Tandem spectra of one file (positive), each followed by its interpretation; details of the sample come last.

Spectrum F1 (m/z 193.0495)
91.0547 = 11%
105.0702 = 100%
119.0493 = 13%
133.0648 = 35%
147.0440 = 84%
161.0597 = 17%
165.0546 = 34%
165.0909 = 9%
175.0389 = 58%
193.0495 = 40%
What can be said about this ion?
The ion is C10H9O4+. RT = 3.2 min.
Peak formulas, by exact mass: 91.0547 C7H7+; 105.0702 C8H9+ loss of C2O4; 119.0493 C8H7O+ loss of C2H2O3; 147.0440 C9H7O2+ loss of CH2O2; 165.0546 C9H9O3+ loss of CO; 175.0389 C10H7O3+ loss of H2O; 193.0495 C10H9O4+ (precursor)

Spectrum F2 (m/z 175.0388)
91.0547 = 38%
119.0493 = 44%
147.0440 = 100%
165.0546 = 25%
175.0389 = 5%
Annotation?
The ion is C10H7O3+. RT = 3.2 min.
Peak formulas, by exact mass: 91.0547 C7H7+ loss of C3O3; 119.0493 C8H7O+ loss of C2O2; 147.0440 C9H7O2+ loss of CO; 175.0389 C10H7O3+ (precursor)

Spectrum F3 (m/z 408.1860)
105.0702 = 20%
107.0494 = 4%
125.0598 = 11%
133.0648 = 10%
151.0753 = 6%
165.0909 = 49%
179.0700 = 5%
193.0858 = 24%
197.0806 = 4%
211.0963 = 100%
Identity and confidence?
C17H30NO10+; most likely C17H26O10 as [M+NH4]+. No structure assigned. Likely class: Prenol lipids. RT = 3.2 min.
Peak formulas, by exact mass: 105.0702 C8H9+; 107.0494 C7H7O+; 125.0598 C7H9O2+; 133.0648 C9H9O+; 151.0753 C9H11O2+; 165.0909 C10H13O2+; 179.0700 C10H11O3+; 193.0858 C11H13O3+; 197.0806 C10H13O4+; 211.0963 C11H15O4+
Possible structures for C17H26O10 [M+NH4]+ (probability): Mussaenoside, COC(=O)C1=COC(OC2OC(CO)C(O)C(O)C2O)C2C1CCC2(C)O (13%); COC(=O)C1COC(OC2OC(CO)C(O)C(O)C2O)C2C(CO)=CCC12 (9%); something else (78%)

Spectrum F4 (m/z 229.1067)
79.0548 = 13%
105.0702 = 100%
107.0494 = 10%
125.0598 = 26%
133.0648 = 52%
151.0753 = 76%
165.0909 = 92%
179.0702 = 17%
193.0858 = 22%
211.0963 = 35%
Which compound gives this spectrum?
C11H17O5+; most likely C11H16O5 as [M+H]+. No structure assigned. RT = 3.2 min.
Peak formulas, by exact mass: 79.0548 C6H7+; 105.0702 C8H9+; 107.0494 C7H7O+; 125.0598 C7H9O2+; 133.0648 C9H9O+ loss of C2H8O4; 151.0753 C9H11O2+ loss of C2H6O3; 165.0909 C10H13O2+ loss of CH2O2 + H2O; 179.0702 C10H11O3+ loss of CH6O2; 193.0858 C11H13O3+ loss of 2 H2O; 211.0963 C11H15O4+ loss of H2O
Possible structures for C11H16O5 [M+H]+ (probability): COC(=O)C1C(O)CCC2C(C)OC(=O)C21 (8%); COC(=O)C1COC(=O)C2C(C)C(O)CC12 (4%); something else (88%)

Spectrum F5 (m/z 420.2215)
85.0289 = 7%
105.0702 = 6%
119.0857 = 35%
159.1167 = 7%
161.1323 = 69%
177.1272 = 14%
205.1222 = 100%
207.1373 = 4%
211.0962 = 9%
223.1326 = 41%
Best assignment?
C19H34NO9+; most likely C19H30O9 as [M+NH4]+. No structure assigned. RT = 3.2 min.
Peak formulas, by exact mass: 85.0289 C4H5O2+; 105.0702 C8H9+; 119.0857 C9H11+; 159.1167 C12H15+; 161.1323 C12H17+; 177.1272 C12H17O+; 205.1222 C13H17O2+; 211.0962 C11H15O4+; 223.1326 C13H19O3+

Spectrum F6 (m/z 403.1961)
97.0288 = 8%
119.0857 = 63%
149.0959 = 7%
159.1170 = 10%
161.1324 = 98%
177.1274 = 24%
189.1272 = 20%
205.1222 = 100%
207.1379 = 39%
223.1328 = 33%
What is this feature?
The ion is C19H31O9+. RT = 3.2 min.
Peak formulas, by exact mass: 97.0288 C5H5O2+; 119.0857 C9H11+; 149.0959 C10H13O+; 159.1170 C12H15+; 161.1324 C12H17+; 177.1274 C12H17O+; 189.1272 C13H17O+; 205.1222 C13H17O2+; 207.1379 C13H19O2+; 223.1328 C13H19O3+

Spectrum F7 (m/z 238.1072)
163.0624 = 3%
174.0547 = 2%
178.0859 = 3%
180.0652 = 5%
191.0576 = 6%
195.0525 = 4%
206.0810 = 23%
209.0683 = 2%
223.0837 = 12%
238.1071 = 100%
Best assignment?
The ion is C12H16NO4+. RT = 3.2 min.
Peak formulas, by exact mass: 163.0624 C9H9NO2+•; 174.0547 C10H8NO2+ loss of C2H8O2; 178.0859 C10H12NO2+ loss of C2H4O2; 180.0652 C9H10NO3+ loss of C3H6O; 191.0576 C10H9NO3+•; 195.0525 C9H9NO4+•; 206.0810 C11H12NO3+ loss of CH4O; 223.0837 C11H13NO4+•; 238.1071 C12H16NO4+ (precursor)

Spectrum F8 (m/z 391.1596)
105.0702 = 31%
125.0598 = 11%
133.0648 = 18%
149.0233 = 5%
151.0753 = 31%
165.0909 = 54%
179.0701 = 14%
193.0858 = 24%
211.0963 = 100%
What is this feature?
C17H27O10+; most likely C17H26O10 as [M+H]+. No structure assigned. Likely class: Prenol lipids. RT = 3.2 min.
Peak formulas, by exact mass: 105.0702 C8H9+; 125.0598 C7H9O2+; 133.0648 C9H9O+; 149.0233 C8H5O3+; 151.0753 C9H11O2+; 165.0909 C10H13O2+; 179.0701 C10H11O3+; 193.0858 C11H13O3+; 211.0963 C11H15O4+
Possible structures for C17H26O10 [M+H]+ (probability): Mussaenoside, COC(=O)C1=COC(OC2OC(CO)C(O)C(O)C2O)C2C1CCC2(C)O (17%); COC(=O)C1COC(OC2OC(CO)C(O)C(O)C2O)C2C(CO)=CCC12 (8%); COC(=O)C1COC(=O)C2C(C)CC(OC3OC(CO)C(O)C(O)C3O)C12 (5%); COC(=O)C1=COC(OCC2OC(O)C(O)C(O)C2O)C2C1CCC2(C)O (5%); something else (65%)

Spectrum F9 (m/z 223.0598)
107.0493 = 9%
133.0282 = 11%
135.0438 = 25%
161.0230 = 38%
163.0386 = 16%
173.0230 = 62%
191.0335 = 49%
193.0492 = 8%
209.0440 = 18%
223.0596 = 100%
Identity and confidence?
The ion is C11H11O5+. RT = 3.3 min.
Peak formulas, by exact mass: 107.0493 C7H7O+; 133.0282 C8H5O2+ loss of C3H6O3; 135.0438 C8H7O2+ loss of C3H4O3; 161.0230 C9H5O3+ loss of C2H6O2; 163.0386 C9H7O3+ loss of C2H4O2; 191.0335 C10H7O4+ loss of CH4O; 193.0492 C10H9O4+ loss of CH2O; 209.0440 C10H9O5+ loss of CH2; 223.0596 C11H11O5+ (precursor)

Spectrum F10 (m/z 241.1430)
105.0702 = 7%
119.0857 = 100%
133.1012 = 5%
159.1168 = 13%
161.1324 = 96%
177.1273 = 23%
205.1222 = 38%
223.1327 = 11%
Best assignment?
The ion is C13H21O4+. RT = 3.2 min.
Peak formulas, by exact mass: 105.0702 C8H9+; 119.0857 C9H11+; 133.1012 C10H13+; 159.1168 C12H15+ loss of CH6O4; 161.1324 C12H17+ loss of CH4O4; 177.1273 C12H17O+ loss of CH2O2 + H2O; 205.1222 C13H17O2+ loss of 2 H2O; 223.1327 C13H19O3+ loss of H2O

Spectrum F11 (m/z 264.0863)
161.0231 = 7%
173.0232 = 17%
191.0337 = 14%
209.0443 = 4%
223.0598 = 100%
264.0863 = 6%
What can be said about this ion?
The ion is C13H14NO5+. Another ion of the same compound would help confirm this. RT = 3.3 min.
Peak formulas, by exact mass: 161.0231 C9H5O3+; 191.0337 C10H7O4+ loss of C3H7NO; 209.0443 C10H9O5+ loss of C3H5N; 223.0598 C11H11O5+ loss of C2H3N; 264.0863 C13H14NO5+ (precursor)

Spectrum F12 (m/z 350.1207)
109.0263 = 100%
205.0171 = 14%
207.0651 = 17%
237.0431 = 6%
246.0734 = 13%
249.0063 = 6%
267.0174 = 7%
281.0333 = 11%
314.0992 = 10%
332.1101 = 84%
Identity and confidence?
The ion is C15H21NNaO7+. Another ion of the same compound would help confirm this. RT = 3.2 min.
Peak formulas, by exact mass: 109.0263 C4H6NaO2+; 207.0651 C11H11O4+; 246.0734 C11H13NNaO4+; 332.1101 C15H19NNaO6+ loss of H2O

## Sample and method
Species: Stachytarpheta cayennensis
MS platform: Q Exactive
Extract: methanol-water (4:1)
Latitude and longitude as deposited: 21.64 N, 158.05 W
Material: plant
Method: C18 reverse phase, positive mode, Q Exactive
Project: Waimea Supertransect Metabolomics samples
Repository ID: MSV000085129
